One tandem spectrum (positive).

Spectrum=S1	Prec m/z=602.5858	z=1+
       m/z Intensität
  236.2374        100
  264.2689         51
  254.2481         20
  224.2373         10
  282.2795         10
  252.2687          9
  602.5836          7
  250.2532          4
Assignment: Fragments are those of a ceramide. Mass fits Cer 40:2;O2, C40H77NO3, as [M+H-H2O]+. Observed at 61.6 min.
Peak assignments: 602.5836: C40H76NO2+ precursor; 282.2795: C18H36NO+; 264.2689: C18H34N+; 254.2481: C16H32NO+; 252.2687: C17H34N+; 250.2532: C17H32N+; 236.2374: C16H30N+; 224.2373: C15H30N+

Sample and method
Organism: Homo sapiens
MS platform: LTQ Orbitrap Velos
This injection: time: 24 h; material: primary lung fibroblasts; method: lipidomics LC-MS/MS, HSST3 column, positive mode; treatment: mock infection (control)
Title: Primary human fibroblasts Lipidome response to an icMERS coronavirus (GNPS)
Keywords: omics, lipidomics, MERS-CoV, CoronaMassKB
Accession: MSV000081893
